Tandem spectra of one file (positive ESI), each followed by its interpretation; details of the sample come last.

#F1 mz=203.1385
55.0544, 40 "C4H7+";
70.0650, 56 "C4H8N+";
72.0807, 125 "C4H10N+";
86.0962, 999 "C5H12N+";
91.0540, 51 "C7H7+";
95.0853, 45;
105.0697, 44;
119.0853, 60;
132.1017, 397 "C6H14NO2+ (loss of C3H5NO)";
135.0662, 42;
147.1164, 43;
157.1334, 64 "C8H17N2O+ (loss of CH2O2)";
161.0824, 81
Annotation: Level 3: related to the [M+H]+ ion of H-Leu-Ile-OH, CCC(C)C(NC(=O)C(N)CC(C)C)C(=O)O, with -C3H6 (-42.0470 Da). Ion C9H19N2O3+, neutral C9H18N2O3. The scaffold is a hypothesis. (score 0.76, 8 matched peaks). Observed at 261 s.

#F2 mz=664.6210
55.0545, 112 "C4H7+";
56.0497, 146 "C3H6N+";
60.0445, 122 "C2H6NO+";
67.0542, 150 "C5H7+";
81.0697, 156 "C6H9+";
82.0649, 395 "C5H8N+";
95.0854, 137 "C7H11+";
184.0730, 119 "C9H12O4+•";
250.2522, 128 "C17H32N+";
252.2679, 179 "C17H34N+";
262.2523, 634 "C18H32N+";
264.2679, 999 "C18H34N+";
282.2785, 123 "C18H36NO+";
646.6132, 133 "C42H80NO3+ (loss of H2O)"
Annotation: Ion C42H82NO4+, likely [M+H]+ of C42H81NO4; structure open. Confidence 0.95. Observed at 267 s.

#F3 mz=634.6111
56.0497, 68 "C3H6N+";
67.0542, 95 "C5H7+";
69.0699, 62 "C5H9+";
79.0541, 56 "C6H7+";
81.0697, 60 "C6H9+";
82.0650, 267 "C5H8N+";
96.0807, 65 "C6H10N+";
104.1068, 107 "C5H14NO+";
184.0728, 99;
250.2523, 319 "C17H32N+";
262.2524, 999 "C18H32N+";
264.2680, 232 "C18H34N+";
280.2630, 101 "C18H34NO+";
616.6026, 95 "C41H78NO2+ (loss of H2O)"
Annotation: Ion C41H80NO3+, likely [M+H]+ of C41H79NO3; structure open. Confidence 0.95. Observed at 271 s.

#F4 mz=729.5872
60.0809, 49 "C3H10N+";
86.0962, 328 "C5H12N+";
124.9996, 230 "C2H6O4P+";
184.0730, 999 "C5H15NO4P+"
Annotation: Fragments are those of a sphingomyelin. Mass fits SM 36:2;O2, C41H81N2O6P, as [M+H]+. Observed at 271 s.

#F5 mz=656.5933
57.0701, 19 "C4H9+";
60.0446, 178 "C2H6NO+";
67.0542, 28 "C5H7+";
78.8792, 18;
86.0599, 21 "C4H8NO+";
97.1012, 18 "C7H13+";
104.1065, 29 "C5H14NO+";
264.2689, 60 "C18H34N+";
282.2777, 111 "C18H36NO+";
313.2739, 26 "C19H37O3+";
378.4644, 18;
441.2208, 18;
638.6097, 114;
656.5936, 999 "precursor"
Annotation: Lipid Cer 41:2;O2 (C41H79NO3, [M+Na]+); chains and positions are not fixed. Another ion of the same compound would help confirm this. Confidence 0.92. Observed at 272 s.

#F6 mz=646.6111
55.0544, 66 "C4H7+";
56.0497, 76 "C3H6N+";
67.0542, 86 "C5H7+";
79.0541, 73 "C6H7+";
81.0697, 96 "C6H9+";
82.0649, 305 "C5H8N+";
93.0697, 59 "C7H9+";
95.0853, 74 "C7H11+";
96.0806, 69 "C6H10N+";
250.2523, 73 "C17H32N+";
262.2524, 999 "C18H32N+";
264.2679, 558 "C18H34N+";
280.2629, 88 "C18H34NO+";
628.6005, 94 "C42H78NO2+ (loss of H2O)"
Annotation: [M+H]+ of Cer 42:3;O2, C42H79NO3 (rule-based lipid annotation). Observed at 273 s.

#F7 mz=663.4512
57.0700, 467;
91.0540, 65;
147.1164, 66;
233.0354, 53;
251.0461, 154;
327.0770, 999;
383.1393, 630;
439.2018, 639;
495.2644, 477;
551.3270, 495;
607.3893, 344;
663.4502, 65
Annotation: Unassigned. Observed at 274 s.

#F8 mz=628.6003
55.0544, 62 "C4H7+";
56.0497, 57 "C3H6N+";
67.0542, 93 "C5H7+";
79.0541, 60 "C6H7+";
81.0697, 80 "C6H9+";
82.0649, 281 "C5H8N+";
95.0853, 60 "C7H11+";
96.0805, 60 "C6H10N+";
250.2524, 71 "C17H32N+";
262.2523, 999 "C18H32N+";
264.2679, 455 "C18H34N+";
280.2628, 106 "C18H34NO+";
282.2785, 53 "C18H36NO+";
628.6016, 70 "precursor"
Annotation: Cer 42:3;O2, C42H79NO3, [M+H-H2O]+; ceramide by its class-specific fragments. Observed at 277 s.

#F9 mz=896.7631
67.0542, 699 "C5H7+";
69.0698, 156 "C5H9+";
79.0541, 248 "C6H7+";
81.0697, 729 "C6H9+";
91.0541, 187 "C7H7+";
93.0697, 255 "C7H9+";
95.0853, 491 "C7H11+";
105.0698, 114 "C8H9+";
107.0854, 122 "C8H11+";
109.1010, 146 "C8H13+";
119.0853, 83 "C9H11+";
121.1010, 85 "C9H13+";
599.5015, 999 "C39H67O4+";
601.5170, 83 "C39H69O4+"
Annotation: Tentative composition C57H102NO6+. Observed at 324 s.

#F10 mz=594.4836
60.0809, 137 "C3H10N+";
71.0729, 46;
86.0962, 325 "C5H12N+";
104.1067, 999 "C5H14NO+";
124.9995, 176 "C2H6O4P+";
184.0730, 274 "C5H15NO4P+";
594.4861, 169 "precursor"
Annotation: Composition C32H69NO6P+; not identified further. Confidence 1.00. Observed at 335 s.

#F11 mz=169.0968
70.0651, 720 "C4H8N+ (loss of C4H5NO2)";
72.0443, 84 "C3H6NO+ (loss of C5H7NO)";
81.0698, 40 "C6H9+ (loss of C2H4N2O2)";
84.0442, 37 "C4H6NO+ (loss of C4H7NO)";
95.0854, 38 "C7H11+ (loss of CH2N2O2)";
96.0805, 43 "C6H10N+ (loss of C2H3NO2)";
98.0599, 381 "C5H8NO+ (loss of C3H5NO)";
99.0551, 125 "C4H7N2O+ (loss of C4H6O)";
112.9995, 157;
141.1019, 74 "C7H13N2O+ (loss of CO)";
151.0859, 59 "C8H11N2O+ (loss of H2O)";
152.0706, 40 "C8H10NO2+ (loss of NH3)";
169.0967, 999 "precursor"
Annotation: Ion C8H13N2O2+, likely [M+H]+ of C8H12N2O2; structure open. Confidence 0.75. Observed at 346 s.
Possible structures for C8H12N2O2 [M+H]+ (probability): Cyclo(-Ala-Pro), CC1N=C(O)C2CCCN2C1=O (38%); 3-methyl-6-prop-2-enylpiperazine-2,5-dione, C=CCC1NC(=O)C(C)NC1=O (3%); not listed (59%)

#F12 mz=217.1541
55.0544, 101 "C4H7+";
70.0650, 62 "C4H8N+";
72.0807, 999 "C4H10N+";
86.0962, 162 "C5H12N+";
91.0539, 41;
146.1174, 67;
217.1542, 85 "precursor"
Annotation: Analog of ValylIsoleucine (CCC(C)C(NC(=O)C(N)C(C)C)C(=O)O); mass difference -14.0157, -CH2. That gives C10H20N2O3 ([M+H]+). Reads as one CH2 fewer (demethylated form or lower homolog). The formula is firmer than the structure. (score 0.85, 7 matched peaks). Observed at 368 s.

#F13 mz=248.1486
67.0542, 67 "C5H7+";
84.0808, 58 "C5H10N+";
86.0962, 161 "C5H12N+";
95.0854, 55 "C7H11+";
98.0963, 550 "C6H12N+";
105.0700, 76 "C8H9+";
121.1012, 56 "C9H13+";
124.0866, 125;
125.0900, 112;
136.1204, 64;
212.1285, 59 "C11H18NO3+ (loss of 2 H2O)";
224.9266, 183;
230.1383, 999 "C11H20NO4+ (loss of H2O)";
248.1496, 690 "precursor"
Annotation: Ion C11H22NO5+, likely [M+H]+ of C11H21NO5; structure open. Confidence 0.85. Observed at 369 s.
Possible structures for C11H21NO5 [M+H]+ (probability): OCC1OC(O)(CN2CCCCC2)C(O)C1O (28%); 2-(piperidin-1-ylmethyl)oxane-2,3,4,5-tetrol, OC1COC(O)(CN2CCCCC2)C(O)C1O (12%); OCC1(O)OC(CN2CCCCC2)C(O)C1O (6%); OC1OC(CN2CCCCC2)C(O)C(O)C1O (in silico) (4%); not listed (50%)

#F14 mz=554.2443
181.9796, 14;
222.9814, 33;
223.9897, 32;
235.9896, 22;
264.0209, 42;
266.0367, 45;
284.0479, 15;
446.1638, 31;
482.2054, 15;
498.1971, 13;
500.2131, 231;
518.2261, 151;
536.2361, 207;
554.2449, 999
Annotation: No confident match or formula. Observed at 370 s.

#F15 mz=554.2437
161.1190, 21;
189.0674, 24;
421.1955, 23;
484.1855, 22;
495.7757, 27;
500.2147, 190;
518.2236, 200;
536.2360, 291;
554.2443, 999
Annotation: Unassigned. Observed at 383 s.

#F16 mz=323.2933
55.0544, 526 "C4H7+";
57.0700, 256 "C4H9+";
67.0542, 640 "C5H7+";
69.0698, 874 "C5H9+";
81.0698, 999 "C6H9+";
83.0854, 544 "C6H11+";
93.0697, 253 "C7H9+";
95.0854, 815 "C7H11+";
97.1011, 439 "C7H13+";
107.0853, 240 "C8H11+";
109.1010, 401 "C8H13+";
121.1008, 283 "C9H13+";
273.2565, 393 "C20H33+ (loss of CH6O2)";
291.2677, 619 "C20H35O+ (loss of CH4O)"
Annotation: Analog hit: FA 18:1;O methyl ester | [M+H-H2O]+ | delta +28.0313 | +C2H4. That gives C21H39O2+. Most simply C2H4 more (chain two carbons longer, or two methyls), position undetermined. Observed at 405 s.

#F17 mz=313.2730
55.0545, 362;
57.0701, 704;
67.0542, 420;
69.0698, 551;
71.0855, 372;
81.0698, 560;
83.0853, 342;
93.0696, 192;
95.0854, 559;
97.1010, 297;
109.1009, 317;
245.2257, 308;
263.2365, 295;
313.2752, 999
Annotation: No annotation. Observed at 408 s.

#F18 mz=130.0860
78.9969, 50;
84.0442, 999 "C4H6NO+ (loss of C2H6O)";
84.0806, 104 "C5H10N+ (loss of CH2O2)";
97.0074, 98;
130.0859, 50 "precursor"
Annotation: Composition C6H12NO2+; not identified further. Confidence 1.00. Observed at 436 s.

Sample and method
Source: Mus musculus
Mass spectrometer: Q Exactive
Study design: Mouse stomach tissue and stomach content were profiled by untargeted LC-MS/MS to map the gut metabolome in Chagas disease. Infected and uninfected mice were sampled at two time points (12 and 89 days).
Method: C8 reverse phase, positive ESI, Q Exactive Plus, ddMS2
Time: 89 days
Stomach position: left
Health: uninfected
Material: stomach tissue
Project: Mice GIMap Stomach Positive
